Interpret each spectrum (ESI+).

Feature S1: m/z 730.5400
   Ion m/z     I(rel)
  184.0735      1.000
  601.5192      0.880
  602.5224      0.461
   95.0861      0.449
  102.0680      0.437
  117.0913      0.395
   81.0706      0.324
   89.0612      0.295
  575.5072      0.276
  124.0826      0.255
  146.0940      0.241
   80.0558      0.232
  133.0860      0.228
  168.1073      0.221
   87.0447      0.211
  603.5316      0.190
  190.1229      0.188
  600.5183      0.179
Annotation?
Ion formula C40H77NO8P+; adduct and structure open. Class: Glycerophospholipids. Retention time: 6.9 min.
Peak assignments: m/z 601.5192 C39H69O4+ | m/z 575.5072 C37H67O4+ | m/z 190.1229 C12H16NO+ | m/z 184.0735 C5H15NO4P+ | m/z 117.0913 C6H13O2+ | m/z 95.0861 C7H11+ | m/z 87.0447 C4H7O2+ | m/z 81.0706 C6H9+

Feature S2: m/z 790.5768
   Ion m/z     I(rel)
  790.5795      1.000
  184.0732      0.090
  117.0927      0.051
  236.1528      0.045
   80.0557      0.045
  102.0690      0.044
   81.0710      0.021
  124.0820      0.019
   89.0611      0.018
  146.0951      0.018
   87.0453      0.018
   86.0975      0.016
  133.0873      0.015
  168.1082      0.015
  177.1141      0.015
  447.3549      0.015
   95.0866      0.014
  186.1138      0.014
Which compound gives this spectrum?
Level 3: PC O-38:7 | C46H80NO7P | [M+H]+. Retention time: 6.9 min.
Peak assignments: m/z 790.5795 precursor | m/z 186.1138 C9H16NO3+ | m/z 184.0732 C5H15NO4P+ | m/z 95.0866 C7H11+ | m/z 86.0975 C5H12N+ | m/z 81.0710 C6H9+

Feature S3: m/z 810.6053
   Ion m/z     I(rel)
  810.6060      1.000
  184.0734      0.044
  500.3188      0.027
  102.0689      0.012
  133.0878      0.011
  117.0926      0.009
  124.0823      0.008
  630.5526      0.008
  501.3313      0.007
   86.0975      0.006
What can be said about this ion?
PC 38:4, C46H84NO8P, [M+H]+; phosphatidylcholine by its class-specific fragments. Retention time: 7.2 min.
Peak assignments: m/z 810.6060 precursor | m/z 184.0734 C5H15NO4P+ | m/z 86.0975 C5H12N+

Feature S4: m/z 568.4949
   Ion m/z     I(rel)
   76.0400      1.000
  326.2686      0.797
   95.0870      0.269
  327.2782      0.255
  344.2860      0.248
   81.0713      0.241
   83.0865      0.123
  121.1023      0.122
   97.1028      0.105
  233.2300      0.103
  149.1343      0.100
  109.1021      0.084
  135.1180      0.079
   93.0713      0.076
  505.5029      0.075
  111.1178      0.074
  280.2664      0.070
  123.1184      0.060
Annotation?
Likely formula C34H65NO5 ([M+H]+, ion C34H66NO5+). Class: Carboxylic acids and derivatives. Retention time: 7.4 min.
Peak assignments: m/z 326.2686 C19H36NO3+ | m/z 135.1180 C10H15+ | m/z 121.1023 C9H13+ | m/z 111.1178 C8H15+ | m/z 109.1021 C8H13+ | m/z 83.0865 C6H11+ | m/z 76.0400 C2H6NO2+
Candidates for C34H65NO5 [M+H]+, with the chance of each: CC(C)CCCCCCCCCCCC(=O)OC(CCCCCCCCCCCC(C)C)CC(=O)NCC(=O)O 0.48 | none of these 0.52

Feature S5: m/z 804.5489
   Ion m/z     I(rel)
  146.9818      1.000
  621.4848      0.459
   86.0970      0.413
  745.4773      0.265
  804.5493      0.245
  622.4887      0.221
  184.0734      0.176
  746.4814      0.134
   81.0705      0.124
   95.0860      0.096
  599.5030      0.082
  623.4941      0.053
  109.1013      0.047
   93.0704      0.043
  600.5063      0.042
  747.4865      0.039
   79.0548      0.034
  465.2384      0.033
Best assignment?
Ion formula C44H80NNaO8P+; adduct and structure open. Class: Glycerophospholipids. Retention time: 7.8 min.
Peak assignments: m/z 804.5493 precursor | m/z 745.4773 C41H71NaO8P+ | m/z 146.9818 C2H5NaO4P+ | m/z 109.1013 C8H13+ | m/z 95.0860 C7H11+ | m/z 93.0704 C7H9+ | m/z 86.0970 C5H12N+ | m/z 81.0705 C6H9+

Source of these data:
Organism: Zea mays
Instrument: Q-Exactive
Study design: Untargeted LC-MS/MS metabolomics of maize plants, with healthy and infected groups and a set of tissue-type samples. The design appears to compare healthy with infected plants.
Health: healthy
Method: Q-Exactive LC-MS/MS
Study: 3D-Maize I
Keywords: Maize, Metabolomics, LC-MS/MS
